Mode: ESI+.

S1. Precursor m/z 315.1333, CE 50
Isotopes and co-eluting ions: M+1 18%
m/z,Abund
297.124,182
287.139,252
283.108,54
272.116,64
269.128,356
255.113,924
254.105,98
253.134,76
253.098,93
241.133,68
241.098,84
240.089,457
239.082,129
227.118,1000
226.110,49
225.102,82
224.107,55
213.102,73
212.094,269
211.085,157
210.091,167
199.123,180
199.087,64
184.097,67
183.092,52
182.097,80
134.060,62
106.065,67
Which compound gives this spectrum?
Likely formula C17H18N2O4 ([M+H]+, ion C17H19N2O4+). (p = 0.94). Elutes at 0.9 min.
Peak formulas, by exact mass: 297.124 C17H17N2O3+ (H2O lost) | 287.139 C16H19N2O3+ (CO lost) | 283.108 C16H15N2O3+ (CH4O lost) | 269.128 C16H17N2O2+ (CH2O2 lost) | 255.113 C15H15N2O2+ (C2H4O2 lost) | 253.134 C16H17N2O+ (CH2O3 lost) | 253.098 C15H13N2O2+ (C2H6O2 lost) | 241.133 C15H17N2O+ (C2H2O3 lost) | 241.098 C14H13N2O2+ (C3H6O2 lost) | 240.089 C14H12N2O2+• | 239.082 C14H11N2O2+ (C3H8O2 lost) | 227.118 C14H15N2O+ (C3H4O3 lost) | 225.102 C14H13N2O+ (C3H6O3 lost) | 224.107 C15H14NO+ (C2H5NO3 lost) | 213.102 C13H13N2O+ | 212.094 C13H12N2O+• | 210.091 C14H12NO+ | 199.123 C13H15N2+ | 199.087 C12H11N2O+ | 184.097 C9H14NO3+ | 183.092 C12H11N2+ | 134.060 C8H8NO+ | 106.065 C7H8N+

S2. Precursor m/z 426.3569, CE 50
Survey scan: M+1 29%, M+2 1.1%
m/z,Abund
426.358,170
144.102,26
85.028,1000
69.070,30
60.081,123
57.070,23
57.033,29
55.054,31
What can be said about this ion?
Ion formula C25H48NO4+; adduct and structure open. (p = 1.00). Elutes at 0.9 min.
Peak formulas, by exact mass: 426.358 C25H48NO4+ (precursor) | 85.028 C4H5O2+ | 60.081 C3H10N+

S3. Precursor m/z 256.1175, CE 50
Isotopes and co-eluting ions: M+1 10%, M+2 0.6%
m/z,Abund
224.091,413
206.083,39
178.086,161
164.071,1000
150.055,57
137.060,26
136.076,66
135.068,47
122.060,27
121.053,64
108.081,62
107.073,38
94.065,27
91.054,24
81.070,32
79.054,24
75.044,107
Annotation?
Ion formula C12H18NO5+; adduct and structure open. (p = 1.00). Elutes at 0.9 min.
Peak formulas, by exact mass: 224.091 C11H14NO4+ (CH4O lost) | 178.086 C10H12NO2+ (C2H6O3 lost) | 164.071 C9H10NO2+ (C3H8O3 lost) | 150.055 C8H8NO2+ | 136.076 C8H10NO+ | 108.081 C7H10N+ | 75.044 C3H7O2+

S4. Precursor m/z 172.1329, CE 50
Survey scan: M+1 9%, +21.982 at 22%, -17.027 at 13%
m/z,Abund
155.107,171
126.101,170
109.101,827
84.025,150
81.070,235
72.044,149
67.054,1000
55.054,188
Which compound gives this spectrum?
Likely formula C9H17NO2 ([M+H]+, ion C9H18NO2+). (p = 0.85). Elutes at 0.9 min.
Peak formulas, by exact mass: 155.107 C9H15O2+ (NH3 lost) | 109.101 C8H13+ (CH5NO2 lost) | 81.070 C6H9+ (C3H9NO2 lost) | 72.044 C3H6NO+ | 67.054 C5H7+ | 55.054 C4H7+

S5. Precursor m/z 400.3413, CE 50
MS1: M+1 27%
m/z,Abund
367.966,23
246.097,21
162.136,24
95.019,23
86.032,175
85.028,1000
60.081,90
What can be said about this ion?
Ion formula C23H46NO4+; adduct and structure open. (p = 1.00). Elutes at 0.9 min.
Peak formulas, by exact mass: 85.028 C4H5O2+ | 60.081 C3H10N+

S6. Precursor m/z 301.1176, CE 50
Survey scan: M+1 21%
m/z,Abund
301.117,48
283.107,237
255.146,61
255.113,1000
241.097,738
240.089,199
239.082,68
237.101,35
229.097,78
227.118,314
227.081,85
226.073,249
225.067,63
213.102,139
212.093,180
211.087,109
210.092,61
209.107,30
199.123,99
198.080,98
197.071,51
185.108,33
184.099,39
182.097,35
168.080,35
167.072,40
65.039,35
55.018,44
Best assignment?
Ion formula C16H17N2O4+; adduct and structure open. (p = 1.00). Elutes at 0.9 min.
Peak formulas, by exact mass: 301.117 C16H17N2O4+ (precursor) | 283.107 C16H15N2O3+ (H2O lost) | 255.113 C15H15N2O2+ (CH2O2 lost) | 241.097 C14H13N2O2+ (C2H4O2 lost) | 240.089 C14H12N2O2+• | 239.082 C14H11N2O2+ (C2H6O2 lost) | 229.097 C13H13N2O2+ (C3H4O2 lost) | 227.118 C14H15N2O+ (C2H2O3 lost) | 227.081 C13H11N2O2+ (C3H6O2 lost) | 226.073 C13H10N2O2+• | 213.102 C13H13N2O+ (C3H4O3 lost) | 211.087 C13H11N2O+ (C3H6O3 lost) | 210.092 C14H12NO+ (C2H5NO3 lost) | 199.123 C13H15N2+ | 197.071 C12H9N2O+ | 55.018 C3H3O+

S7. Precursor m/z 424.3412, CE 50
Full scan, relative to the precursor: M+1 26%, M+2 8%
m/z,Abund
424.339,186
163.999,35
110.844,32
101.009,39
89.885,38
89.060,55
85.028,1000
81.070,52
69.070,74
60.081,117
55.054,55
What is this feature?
Ion formula C25H46NO4+; adduct and structure open. (p = 1.00). Elutes at 0.9 min.
Peak formulas, by exact mass: 424.339 C25H46NO4+ (precursor) | 85.028 C4H5O2+ | 81.070 C6H9+ | 69.070 C5H9+ | 60.081 C3H10N+ | 55.054 C4H7+

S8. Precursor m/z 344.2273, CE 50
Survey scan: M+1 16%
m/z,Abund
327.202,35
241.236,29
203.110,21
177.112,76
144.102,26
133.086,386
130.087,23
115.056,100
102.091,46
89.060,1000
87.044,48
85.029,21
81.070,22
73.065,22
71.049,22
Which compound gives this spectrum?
Best structure, with high confidence: heptaethylene glycol, OCCOCCOCCOCCOCCOCCOCCO (C14H30O8, [M+NH4]+). Class: Organooxygen compounds. (p = 0.93). Elutes at 1.0 min.
Structure candidates for C14H30O8 [M+NH4]+, most likely first: heptaethylene glycol, OCCOCCOCCOCCOCCOCCOCCO (0.93) | other (0.07)
Peak formulas, by exact mass: 177.112 C8H17O4+ (*CCOCCOCCOCCO) | 133.086 C6H13O3+ (*CCOCCOCCO) | 89.060 C4H9O2+ (*CCOCCO) | 87.044 C4H7O2+

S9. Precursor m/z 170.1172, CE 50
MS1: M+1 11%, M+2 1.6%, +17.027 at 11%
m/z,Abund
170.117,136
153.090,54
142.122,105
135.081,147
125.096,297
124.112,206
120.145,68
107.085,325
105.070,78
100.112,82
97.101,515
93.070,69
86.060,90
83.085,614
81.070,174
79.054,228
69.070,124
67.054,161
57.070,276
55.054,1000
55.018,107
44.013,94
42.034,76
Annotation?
Ion formula C9H16NO2+; adduct and structure open. (p = 1.00). Elutes at 1.0 min.
Peak formulas, by exact mass: 170.117 C9H16NO2+ (precursor) | 153.090 C9H13O2+ (NH3 lost) | 142.122 C8H16NO+ (CO lost) | 135.081 C9H11O+ (H2O + NH3 lost) | 125.096 C8H13O+ (CH3NO lost) | 124.112 C8H14N+ (CH2O2 lost) | 107.085 C8H11+ (CH5NO2 lost) | 105.070 C8H9+ (CH7NO2 lost) | 100.112 C6H14N+ (C3H2O2 lost) | 97.101 C7H13+ (C2H3NO2 lost) | 93.070 C7H9+ (C2H7NO2 lost) | 86.060 C4H8NO+ (C5H8O lost) | 83.085 C6H11+ (C3H5NO2 lost) | 81.070 C6H9+ (C3H7NO2 lost) | 79.054 C6H7+ (C3H9NO2 lost) | 69.070 C5H9+ | 67.054 C5H7+ | 57.070 C4H9+ | 55.054 C4H7+ | 55.018 C3H3O+ | 44.013 CH2NO+ | 42.034 C2H4N+

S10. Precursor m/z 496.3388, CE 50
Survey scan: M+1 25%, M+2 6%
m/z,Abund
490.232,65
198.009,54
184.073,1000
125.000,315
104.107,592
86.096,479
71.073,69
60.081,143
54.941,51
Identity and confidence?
Fragments are those of a lysophosphatidylcholine. Mass fits LPC 16:0, C24H50NO7P, as [M+H]+. Elutes at 1.0 min.
Peak formulas, by exact mass: 184.073 C5H15NO4P+ | 125.000 C2H6O4P+ | 104.107 C5H14NO+ | 86.096 C5H12N+ | 60.081 C3H10N+

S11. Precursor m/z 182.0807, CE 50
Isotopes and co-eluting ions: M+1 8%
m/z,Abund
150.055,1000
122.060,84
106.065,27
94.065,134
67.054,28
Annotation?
Likely formula C9H11NO3 ([M+H]+, ion C9H12NO3+). (p = 0.98). Elutes at 1.1 min.
Structure candidates for C9H11NO3 [M+H]+, most likely first: 3-hydroxy-5-(methoxymethyl)-2-methylpyridine-4-carbaldehyde, COCc1cnc(C)c(O)c1C=O (0.13) | 1-methoxy-6-methyl-1,3-dihydrofuro[3,4-c]pyridin-7-ol, COC1OCc2cnc(C)c(O)c21 (0.07) | other (0.80)
Peak formulas, by exact mass: 150.055 C8H8NO2+ (CH4O lost) | 122.060 C7H8NO+ (C2H4O2 lost) | 94.065 C6H8N+ (C3H4O3 lost)

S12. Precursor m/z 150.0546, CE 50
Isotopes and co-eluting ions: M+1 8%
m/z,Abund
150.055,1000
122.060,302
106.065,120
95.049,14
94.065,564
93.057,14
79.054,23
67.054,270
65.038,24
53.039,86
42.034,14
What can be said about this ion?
Ion formula C8H8NO2+; adduct and structure open. Class: Pyridines and derivatives. (p = 1.00). Elutes at 1.1 min.
Peak formulas, by exact mass: 150.055 C8H8NO2+ (precursor) | 122.060 C7H8NO+ (CO lost) | 106.065 C7H8N+ (CO2 lost) | 94.065 C6H8N+ (C2O2 lost) | 79.054 C6H7+ (C2HNO2 lost) | 67.054 C5H7+ (C3HNO2 lost) | 65.038 C5H5+ (C3H3NO2 lost) | 53.039 C4H5+ (C4H3NO2 lost)

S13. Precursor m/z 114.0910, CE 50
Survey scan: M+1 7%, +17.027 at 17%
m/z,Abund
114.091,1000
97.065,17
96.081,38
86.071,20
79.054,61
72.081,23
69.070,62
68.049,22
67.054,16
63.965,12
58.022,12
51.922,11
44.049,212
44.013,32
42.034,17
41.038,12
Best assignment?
Ion formula C6H12NO+; adduct and structure open. (p = 1.00). Elutes at 1.1 min.
Peak formulas, by exact mass: 114.091 C6H12NO+ (precursor) | 97.065 C6H9O+ (NH3 lost) | 96.081 C6H10N+ (H2O lost) | 79.054 C6H7+ (H2O + NH3 lost) | 72.081 C4H10N+ (C2H2O lost) | 69.070 C5H9+ (CH3NO lost) | 68.049 C4H6N+ (C2H6O lost) | 67.054 C5H7+ (CH5NO lost) | 44.049 C2H6N+ (C4H6O lost) | 44.013 CH2NO+ (C5H10 lost) | 42.034 C2H4N+ (C4H8O lost) | 41.038 C3H5+ (C3H7NO lost)

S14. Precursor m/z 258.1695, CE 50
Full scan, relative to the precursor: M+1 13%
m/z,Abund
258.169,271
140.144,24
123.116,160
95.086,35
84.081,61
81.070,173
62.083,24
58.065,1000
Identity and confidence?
Ion formula C13H24NO4+; adduct and structure open. (p = 1.00). Elutes at 1.1 min.
Peak formulas, by exact mass: 258.169 C13H24NO4+ (precursor) | 123.116 C9H15+ | 84.081 C5H10N+ | 81.070 C6H9+ | 58.065 C3H8N+

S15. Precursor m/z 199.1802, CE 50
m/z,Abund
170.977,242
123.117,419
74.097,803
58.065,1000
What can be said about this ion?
Ion formula C11H23N2O+; adduct and structure open. (p = 0.92). Elutes at 1.1 min.
Structure candidates for C11H22N2O [M+H]+, most likely first: 2,5-bis[(dimethylamino)methyl]cyclopentan-1-one, CN(C)CC1CCC(CN(C)C)C1=O (0.28) | N-(2,2,6,6-tetramethylpiperidin-4-yl)acetamide, CC(=O)NC1CC(C)(C)NC(C)(C)C1 (0.07) | other (0.65)
Peak formulas, by exact mass: 123.117 C9H15+ (C2H8N2O lost) | 74.097 C4H12N+ | 58.065 C3H8N+

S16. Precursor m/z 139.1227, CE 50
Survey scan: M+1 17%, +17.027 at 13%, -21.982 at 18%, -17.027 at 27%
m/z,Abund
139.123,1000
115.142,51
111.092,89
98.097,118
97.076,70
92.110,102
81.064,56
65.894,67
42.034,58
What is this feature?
Ion formula C8H15N2+; adduct and structure open. (p = 0.99). Elutes at 1.2 min.
Peak formulas, by exact mass: 139.123 C8H15N2+ (precursor) | 111.092 C6H11N2+ (C2H4 lost) | 98.097 C6H12N+ (C2H3N lost) | 97.076 C5H9N2+ (C3H6 lost) | 42.034 C2H4N+ (C6H11N lost)

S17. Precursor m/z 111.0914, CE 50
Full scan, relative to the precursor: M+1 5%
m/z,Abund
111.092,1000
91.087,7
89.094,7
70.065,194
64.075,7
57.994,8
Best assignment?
Ion formula C6H11N2+; adduct and structure open. (p = 0.99). Elutes at 1.2 min.
Peak formulas, by exact mass: 111.092 C6H11N2+ (precursor) | 70.065 C4H8N+ (C2H3N lost)

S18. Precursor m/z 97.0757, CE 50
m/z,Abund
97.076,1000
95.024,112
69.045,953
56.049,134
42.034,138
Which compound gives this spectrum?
Likely formula C5H8N2 ([M+H]+, ion C5H9N2+). (p = 0.92). Elutes at 1.2 min.
Peak formulas, by exact mass: 97.076 C5H9N2+ (precursor) | 69.045 C3H5N2+ (C2H4 lost) | 56.049 C3H6N+ (C2H3N lost) | 42.034 C2H4N+ (C3H5N lost)

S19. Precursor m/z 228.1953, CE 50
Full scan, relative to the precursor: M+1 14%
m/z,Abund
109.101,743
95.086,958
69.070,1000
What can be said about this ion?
Ion formula C13H26NO2+; adduct and structure open. (p = 0.99). Elutes at 1.2 min.
Peak formulas, by exact mass: 109.101 C8H13+ | 95.086 C7H11+ | 69.070 C5H9+

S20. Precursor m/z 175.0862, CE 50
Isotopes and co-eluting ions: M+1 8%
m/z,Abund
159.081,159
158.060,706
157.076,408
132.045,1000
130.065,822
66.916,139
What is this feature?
Ion formula C10H11N2O+; adduct and structure open. (p = 0.99). Elutes at 1.3 min.
Peak formulas, by exact mass: 158.060 C10H8NO+ (NH3 lost) | 157.076 C10H9N2+ (H2O lost) | 132.045 C8H6NO+ (C2H5N lost) | 130.065 C9H8N+ (CH3NO lost)

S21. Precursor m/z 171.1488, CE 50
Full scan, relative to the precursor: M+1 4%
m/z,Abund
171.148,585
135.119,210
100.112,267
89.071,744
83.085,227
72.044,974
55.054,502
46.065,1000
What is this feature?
Best structure, with high confidence: 3-Cyclohexyl-1,1-dimethylurea, CN(C)C(=O)NC1CCCCC1 (C9H18N2O, [M+H]+). Class: Organic carbonic acids and derivatives. (p = 0.92). Elutes at 1.3 min.
Structure candidates for C9H18N2O [M+H]+, most likely first: 3-Cyclohexyl-1,1-dimethylurea, CN(C)C(=O)NC1CCCCC1 (0.92) | other (0.08)
Peak formulas, by exact mass: 171.148 C9H19N2O+ (precursor) | 100.112 C6H14N+ (*NC1CCCCC1) | 89.071 C3H9N2O+ (C6H10 lost) | 83.085 C6H11+ (*C1CCCCC1) | 72.044 C3H6NO+ (C6H13N lost) | 55.054 C4H7+ | 46.065 C2H8N+

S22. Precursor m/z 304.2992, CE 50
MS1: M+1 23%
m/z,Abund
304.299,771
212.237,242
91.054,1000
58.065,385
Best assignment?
[M]+ of C21H38N: Benzododecinium, CCCCCCCCCCCC[N+](C)(C)Cc1ccccc1, or an isomer much like it. (p = 0.97). Elutes at 1.3 min.
Structure candidates for C21H38N [M]+, most likely first: Benzododecinium, CCCCCCCCCCCC[N+](C)(C)Cc1ccccc1 (0.97) | other (0.03)
Peak formulas, by exact mass: 304.299 C21H38N+ (precursor) | 212.237 C14H30N+ (C7H8 lost) | 91.054 C7H7+ | 58.065 C3H8N+

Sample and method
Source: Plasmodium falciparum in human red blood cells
Acquired on: Thermo Orbitrap Exploris 240
This injection: health: infected; material: red blood cells; time: 8 h; strain: PfD7-GFP; treatment: vehicle (DMSO); chromatography: HILIC; Atlantis Premier BEH Z-HILIC (100 x 2.1mm, 1.7um)
Dataset: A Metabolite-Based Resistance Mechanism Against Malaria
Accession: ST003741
